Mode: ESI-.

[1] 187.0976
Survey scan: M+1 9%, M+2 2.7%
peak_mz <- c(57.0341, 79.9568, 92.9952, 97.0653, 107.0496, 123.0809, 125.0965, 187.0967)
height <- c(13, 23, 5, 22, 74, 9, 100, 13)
annotation <- c("C3H5O-", NA, NA, "C6H9O- (loss of C3H6O3)", NA, "C8H11O- (loss of CH2O2 + H2O)", "C8H13O- (loss of CH2O3)", "C9H15O4- (precursor)")
Identity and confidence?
C9H16O4, [M-H]-: Azelaic acid or an isomer (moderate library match). C(CCCC(=O)O)CCCC(=O)O Shorthand FA 9:1;O2. (Lipids and lipid-like molecules > Fatty Acyls). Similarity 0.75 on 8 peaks. Elutes at 437 s. Collision energy 35.

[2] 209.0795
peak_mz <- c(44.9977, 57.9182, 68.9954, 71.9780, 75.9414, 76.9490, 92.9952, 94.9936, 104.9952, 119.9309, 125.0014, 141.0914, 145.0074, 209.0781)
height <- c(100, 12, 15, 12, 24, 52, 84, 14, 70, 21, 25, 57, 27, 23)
annotation <- c("CHO2-", NA, "CH2NaO2-", NA, NA, NA, "C3H2NaO2-", NA, "C4H2NaO2-", NA, NA, "C8H13O2- (loss of CHNaO2)", NA, "C9H14NaO4- (precursor)")
Annotation?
C9H14NaO4-; most likely C9H16O4 as [M+Na-2H]-. No structure assigned. Class: Fatty Acyls. This ion alone may not settle the call. Elutes at 438 s. Collision energy 35.

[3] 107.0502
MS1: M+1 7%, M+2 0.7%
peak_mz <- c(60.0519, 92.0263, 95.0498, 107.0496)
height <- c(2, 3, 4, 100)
annotation <- c(NA, "C6H4O-•", NA, "C7H7O- (precursor)")
Best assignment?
Ion formula C7H7O-; adduct and structure open. Possibly formed in the source. Elutes at 441 s. Collision energy 35.

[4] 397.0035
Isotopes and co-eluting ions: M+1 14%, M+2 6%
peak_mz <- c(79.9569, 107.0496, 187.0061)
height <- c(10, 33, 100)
annotation <- c(NA, "C7H7O-", "C7H7O4S-")
Identity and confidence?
Ion formula C14H14NaO8S2-; adduct and structure open. This ion alone may not settle the call. Elutes at 441 s. Collision energy 35.

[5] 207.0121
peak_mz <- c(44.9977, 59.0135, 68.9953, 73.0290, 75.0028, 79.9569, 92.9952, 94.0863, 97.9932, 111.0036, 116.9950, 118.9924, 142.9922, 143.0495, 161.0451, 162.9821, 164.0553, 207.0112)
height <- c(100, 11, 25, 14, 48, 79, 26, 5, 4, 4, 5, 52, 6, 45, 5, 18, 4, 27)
annotation <- c("CHO2-", "C2H3O2-", NA, NA, NA, NA, NA, NA, NA, NA, NA, NA, NA, "C10H7O- (loss of O2S)", NA, NA, NA, "C10H7O3S- (precursor)")
What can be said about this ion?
C10H7O3S-; most likely C10H8O3S as [M-H]-. No structure assigned. Elutes at 445 s. Collision energy 35.
Candidates for C10H8O3S [M-H]-, with the chance of each: 2-Naphthalenesulfonic acid, O=S(=O)(O)c1ccc2ccccc2c1: 17% | 1-naphthalenesulfonate, O=S(=O)(O)c1cccc2ccccc12: 13% | other: 70%

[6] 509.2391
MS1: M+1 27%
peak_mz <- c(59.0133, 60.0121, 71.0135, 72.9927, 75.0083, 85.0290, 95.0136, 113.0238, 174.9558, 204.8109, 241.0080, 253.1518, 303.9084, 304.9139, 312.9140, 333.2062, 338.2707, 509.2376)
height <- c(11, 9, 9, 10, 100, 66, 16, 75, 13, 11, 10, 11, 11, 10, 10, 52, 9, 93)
annotation <- c("C2H3O2-", NA, "C3H3O2-", "C2HO3-", "C2H3O3-", "C4H5O2-", "C5H3O2-", "C5H5O3-", NA, NA, NA, NA, NA, NA, NA, "C20H29O4-", NA, "C26H37O10- (precursor)")
What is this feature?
C26H37O10-; most likely C26H38O10 as [M-H]-. No structure assigned. Elutes at 452 s. Collision energy 35.

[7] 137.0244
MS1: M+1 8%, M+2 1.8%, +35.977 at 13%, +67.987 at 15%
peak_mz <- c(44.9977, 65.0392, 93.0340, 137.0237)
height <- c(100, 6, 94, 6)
annotation <- c("CHO2- (loss of C6H4O)", "C5H5- (loss of C2O3)", "C6H5O- (loss of CO2)", "C7H5O3- (precursor)")
Annotation?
C7H5O3-; most likely C7H6O3 as [M-H]-. No structure assigned. Elutes at 453 s. Collision energy 35.
Candidates for C7H6O3 [M-H]-, with the chance of each: Salicylic acid, O=C(O)c1ccccc1O: 28% | 4-oxocyclohexa-2,5-diene-1-carboxylic acid, O=C1C=CC(C(=O)O)C=C1: 17% | other: 55%

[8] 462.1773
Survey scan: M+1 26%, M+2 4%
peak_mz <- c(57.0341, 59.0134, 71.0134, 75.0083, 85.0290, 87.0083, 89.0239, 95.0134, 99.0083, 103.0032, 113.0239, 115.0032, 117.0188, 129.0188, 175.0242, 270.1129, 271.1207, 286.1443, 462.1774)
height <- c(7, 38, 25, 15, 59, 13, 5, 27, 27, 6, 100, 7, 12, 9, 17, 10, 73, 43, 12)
annotation <- c("C3H5O-", "C2H3O2-", "C3H3O2-", "C2H3O3-", "C4H5O2-", "C3H3O3-", "C3H5O3-", "C5H3O2-", "C4H3O3-", "C3H3O4-", "C5H5O3-", "C4H3O4-", "C4H5O4-", "C5H5O4-", "C6H7O6-", "C16H16NO3-", "C16H17NO3-•", "C17H20NO3-", "C23H28NO9- (precursor)")
Best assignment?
C23H28NO9-; most likely C23H29NO9 as [M-H]-. No structure assigned. Elutes at 455 s. Collision energy 35.

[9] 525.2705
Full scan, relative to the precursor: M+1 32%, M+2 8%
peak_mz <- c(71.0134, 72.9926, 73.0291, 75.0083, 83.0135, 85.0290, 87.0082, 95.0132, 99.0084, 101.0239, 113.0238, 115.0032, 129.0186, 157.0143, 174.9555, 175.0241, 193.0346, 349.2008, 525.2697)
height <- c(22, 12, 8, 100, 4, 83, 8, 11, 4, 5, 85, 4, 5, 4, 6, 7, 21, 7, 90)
annotation <- c("C3H3O2-", "C2HO3-", "C3H5O2-", "C2H3O3-", "C4H3O2-", "C4H5O2-", "C3H3O3-", "C5H3O2-", "C4H3O3-", "C4H5O3-", "C5H5O3-", "C4H3O4-", "C5H5O4-", "C6H5O5-", NA, "C6H7O6-", "C6H9O7-", "C20H29O5-", "C27H41O10- (precursor)")
Best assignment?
C27H41O10-; most likely C27H42O10 as [M-H]-. No structure assigned. Elutes at 457 s. Collision energy 35.

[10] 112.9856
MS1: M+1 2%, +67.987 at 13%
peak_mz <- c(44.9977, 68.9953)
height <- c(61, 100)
annotation <- c(NA, "CF3- (loss of CO2)")
Which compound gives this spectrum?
Ion formula C2F3O2-; adduct and structure open. Class: Carboxylic acids and derivatives. Possibly formed in the source. Elutes at 460 s. Collision energy 35.

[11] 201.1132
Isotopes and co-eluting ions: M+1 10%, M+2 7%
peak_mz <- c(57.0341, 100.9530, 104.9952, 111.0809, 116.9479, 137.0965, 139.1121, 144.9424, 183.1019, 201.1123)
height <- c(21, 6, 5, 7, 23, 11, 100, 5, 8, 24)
annotation <- c("C3H5O-", NA, NA, "C7H11O- (loss of C3H6O3)", NA, "C9H13O- (loss of CH2O2 + H2O)", "C9H15O- (loss of CH2O3)", NA, "C10H15O3- (loss of H2O)", "C10H17O4- (precursor)")
Best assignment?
C10H17O4-; most likely C10H18O4 as [M-H]-. No structure assigned. Class: Fatty Acyls. Elutes at 461 s. Collision energy 35.

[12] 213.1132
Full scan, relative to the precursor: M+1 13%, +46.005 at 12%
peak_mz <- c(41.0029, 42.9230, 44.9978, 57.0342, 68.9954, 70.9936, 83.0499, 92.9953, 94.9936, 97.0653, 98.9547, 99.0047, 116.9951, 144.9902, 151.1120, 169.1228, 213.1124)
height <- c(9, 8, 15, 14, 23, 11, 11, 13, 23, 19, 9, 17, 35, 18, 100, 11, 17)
annotation <- c("C2HO-", NA, "CHO2-", "C3H5O-", NA, NA, "C5H7O-", NA, NA, "C6H9O-", NA, NA, NA, NA, "C10H15O- (loss of CH2O3)", "C10H17O2- (loss of CO2)", "C11H17O4- (precursor)")
What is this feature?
C11H17O4-; most likely C11H18O4 as [M-H]-. No structure assigned. Class: Fatty Acyls. Elutes at 465 s. Collision energy 35.

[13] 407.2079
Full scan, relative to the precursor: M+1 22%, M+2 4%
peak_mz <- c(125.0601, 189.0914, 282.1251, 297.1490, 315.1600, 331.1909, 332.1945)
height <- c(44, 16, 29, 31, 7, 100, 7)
annotation <- c("C7H9O2-", "C12H13O2-", NA, "C19H21O3-", NA, NA, NA)
Annotation?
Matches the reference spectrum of Hydrocortisone. Formula C21H30O5, ion [M+HCOO]-, structure CC12CCC(=O)C=C1CCC1C2C(O)CC2(C)C1CCC2(O)C(=O)CO. Isomers are not excluded. Class: Lipids and lipid-like molecules > Steroids and steroid derivatives. Elutes at 466 s. Collision energy 35.

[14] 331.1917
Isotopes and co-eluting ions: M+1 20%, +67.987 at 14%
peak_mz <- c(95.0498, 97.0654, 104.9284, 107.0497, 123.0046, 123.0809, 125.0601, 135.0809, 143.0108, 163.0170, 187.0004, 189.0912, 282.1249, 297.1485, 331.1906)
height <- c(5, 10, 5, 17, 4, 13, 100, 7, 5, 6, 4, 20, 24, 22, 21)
annotation <- c("C6H7O-", "C6H9O-", NA, "C7H7O-", NA, "C8H11O-", "C7H9O2-", "C9H11O-", NA, NA, NA, "C12H13O2-", NA, "C19H21O3- (loss of CH6O)", "C20H27O4- (precursor)")
Best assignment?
Ion formula C20H27O4-; adduct and structure open. Class: Steroids and steroid derivatives. Elutes at 467 s. Collision energy 35.

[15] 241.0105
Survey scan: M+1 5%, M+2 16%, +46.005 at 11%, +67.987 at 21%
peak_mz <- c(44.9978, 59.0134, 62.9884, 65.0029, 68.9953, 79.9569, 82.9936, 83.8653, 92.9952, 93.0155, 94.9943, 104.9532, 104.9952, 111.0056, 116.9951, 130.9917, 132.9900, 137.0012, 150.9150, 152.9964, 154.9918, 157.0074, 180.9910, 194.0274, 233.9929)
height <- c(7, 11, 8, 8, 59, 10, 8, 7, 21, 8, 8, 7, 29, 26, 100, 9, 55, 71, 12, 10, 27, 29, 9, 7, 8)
annotation <- c("CHO2-", "C2H3O2-", "CFO2-", NA, "CF3-", NA, NA, NA, "C3F3-", "C3H3F2O-", NA, NA, "C4F3-", "C3H2F3O-", "C5F3-", NA, NA, "C5HF4-", NA, NA, "C5F5- (loss of CH4F2O2)", "C5H2F5- (loss of CH2F2O2)", NA, NA, NA)
Which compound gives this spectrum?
Ion formula C6H4F7O2-; adduct and structure open. Elutes at 468 s. Collision energy 35.

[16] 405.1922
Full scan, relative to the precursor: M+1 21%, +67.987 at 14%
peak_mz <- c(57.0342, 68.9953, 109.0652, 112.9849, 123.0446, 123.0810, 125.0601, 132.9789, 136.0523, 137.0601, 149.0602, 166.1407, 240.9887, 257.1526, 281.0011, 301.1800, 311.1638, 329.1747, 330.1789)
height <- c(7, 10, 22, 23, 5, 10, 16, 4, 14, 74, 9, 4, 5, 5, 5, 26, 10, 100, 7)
annotation <- c("C3H5O-", NA, "C7H9O-", NA, "C7H7O2-", "C8H11O-", "C7H9O2-", NA, "C8H8O2-•", "C8H9O2-", "C9H9O2-", NA, NA, "C17H21O2-", NA, "C19H25O3-", "C20H23O3- (loss of C2H6O4)", "C20H25O4- (loss of C2H4O3)", NA)
Best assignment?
[M+HCOO]- of C21H28O5. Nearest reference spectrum Cortisone, CC12CCC(=O)C=C1CCC1C2C(=O)CC2(C)C1CCC2(O)C(=O)CO; the fit is partial, so an isomer is as likely. Compound class: Lipids and lipid-like molecules / Steroids and steroid derivatives. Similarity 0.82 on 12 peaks. Elutes at 469 s. Collision energy 35.

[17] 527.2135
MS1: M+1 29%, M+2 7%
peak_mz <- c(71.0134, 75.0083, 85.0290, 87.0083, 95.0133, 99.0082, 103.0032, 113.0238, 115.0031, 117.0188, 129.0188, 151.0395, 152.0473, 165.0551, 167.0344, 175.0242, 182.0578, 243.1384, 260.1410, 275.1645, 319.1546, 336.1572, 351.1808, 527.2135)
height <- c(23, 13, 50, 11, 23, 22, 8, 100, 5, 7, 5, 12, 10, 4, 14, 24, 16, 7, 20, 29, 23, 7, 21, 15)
annotation <- c("C3H3O2-", "C2H3O3-", "C4H5O2-", "C3H3O3-", "C5H3O2-", "C4H3O3-", "C3H3O4-", "C5H5O3-", "C4H3O4-", "C4H5O4-", "C5H5O4-", "C8H7O3-", NA, "C9H9O3-", "C8H7O4-", "C6H7O6-", "C9H10O4-•", "C16H19O2-", "C16H20O3-•", "C17H23O3-", NA, NA, NA, "C25H35O12- (precursor)")
Which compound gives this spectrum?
Ion formula C25H35O12-; adduct and structure open. Elutes at 470 s. Collision energy 35.

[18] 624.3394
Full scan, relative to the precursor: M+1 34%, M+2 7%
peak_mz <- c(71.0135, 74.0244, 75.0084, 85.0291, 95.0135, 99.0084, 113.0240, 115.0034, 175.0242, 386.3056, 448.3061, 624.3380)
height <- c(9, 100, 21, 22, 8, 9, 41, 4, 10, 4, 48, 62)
annotation <- c("C3H3O2-", "C2H4NO2-", "C2H3O3-", "C4H5O2-", "C5H3O2-", "C4H3O3-", "C5H5O3-", "C4H3O4-", "C6H7O6-", NA, NA, "C32H50NO11- (precursor)")
What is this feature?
C32H50NO11-; most likely C32H51NO11 as [M-H]-. No structure assigned. Class: Steroids and steroid derivatives. Elutes at 472 s. Collision energy 35.
Candidates for C32H51NO11 [M-H]-, with the chance of each: Glycochenodeoxycholic acid 3-glucuronide, CC(CCC(=O)NCC(=O)O)C1CCC2C3C(O)CC4CC(OC5OC(C(=O)O)C(O)C(O)C5O)CCC4(C)C3CCC12C: 18% | CC(CCC(=O)NCC(=O)O)C1CCC2C3CCC4CC(OC5OC(C(=O)O)C(O)C(O)C5O)CCC4(C)C3CC(O)C12C (in silico): 4% | other: 78%

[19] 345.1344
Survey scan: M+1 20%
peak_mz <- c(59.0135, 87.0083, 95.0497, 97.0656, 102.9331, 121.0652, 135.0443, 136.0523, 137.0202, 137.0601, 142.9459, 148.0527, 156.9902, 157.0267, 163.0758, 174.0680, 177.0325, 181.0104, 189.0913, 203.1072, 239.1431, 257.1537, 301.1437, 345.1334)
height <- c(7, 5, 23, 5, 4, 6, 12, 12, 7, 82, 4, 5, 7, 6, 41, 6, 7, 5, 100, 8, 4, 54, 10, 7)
annotation <- c("C2H3O2-", "C3H3O3-", "C6H7O-", "C6H9O-", NA, "C8H9O-", "C8H7O2-", "C8H8O2-•", NA, "C8H9O2-", NA, NA, NA, NA, "C10H11O2-", NA, NA, NA, "C12H13O2-", "C13H15O2-", "C17H19O-", "C17H21O2- (loss of C2O4)", "C18H21O4- (loss of CO2)", "C19H21O6- (precursor)")
What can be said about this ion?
C19H21O6-; most likely C19H22O6 as [M-H]-. No structure assigned. Elutes at 477 s. Collision energy 35.
Candidates for C19H22O6 [M-H]-, with the chance of each: CC1(C)Oc2cc(CCC(=O)O)cc(O)c2C2C=C(C(=O)O)CCC21: 26% | C=C(C)C1CCC(C(=O)O)=CC1c1c(O)cc(CCC(=O)O)cc1O: 12% | C=C(C)C1(O)OC2CC3(C)OC(=CC3=O)C(C)=CC3OC(=O)C1(C)C32: 10% | other: 52%

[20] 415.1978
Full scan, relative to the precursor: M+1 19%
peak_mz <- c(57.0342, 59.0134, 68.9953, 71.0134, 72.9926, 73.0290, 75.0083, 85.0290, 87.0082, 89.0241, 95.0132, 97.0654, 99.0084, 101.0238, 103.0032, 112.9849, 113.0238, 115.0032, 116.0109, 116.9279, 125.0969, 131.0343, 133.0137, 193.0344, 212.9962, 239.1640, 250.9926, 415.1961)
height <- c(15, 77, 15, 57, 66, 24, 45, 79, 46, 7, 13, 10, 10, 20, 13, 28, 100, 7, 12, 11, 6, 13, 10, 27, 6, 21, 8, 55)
annotation <- c("C3H5O-", "C2H3O2-", NA, "C3H3O2-", "C2HO3-", "C3H5O2-", "C2H3O3-", "C4H5O2-", "C3H3O3-", "C3H5O3-", "C5H3O2-", "C6H9O-", "C4H3O3-", "C4H5O3-", "C3H3O4-", NA, "C5H5O3-", "C4H3O4-", NA, NA, "C8H13O-", "C5H7O4-", "C4H5O5-", "C6H9O7-", NA, "C14H23O3-", NA, "C20H31O9- (precursor)")
Annotation?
C20H31O9-; most likely C20H32O9 as [M-H]-. No structure assigned. Elutes at 478 s. Collision energy 35.

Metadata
Organism or sample type: Homo sapiens
Instrument: Thermo Orbitrap Fusion Lumos Tribrid
Study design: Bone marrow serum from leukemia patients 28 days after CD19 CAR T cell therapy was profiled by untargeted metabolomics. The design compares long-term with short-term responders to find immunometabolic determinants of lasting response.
Treatment: CD19 CAR T cell therapy
Time: day 28 after CAR T infusion
Clinical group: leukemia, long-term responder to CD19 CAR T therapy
Method: reversed-phase negative
Material: bone marrow serum
Data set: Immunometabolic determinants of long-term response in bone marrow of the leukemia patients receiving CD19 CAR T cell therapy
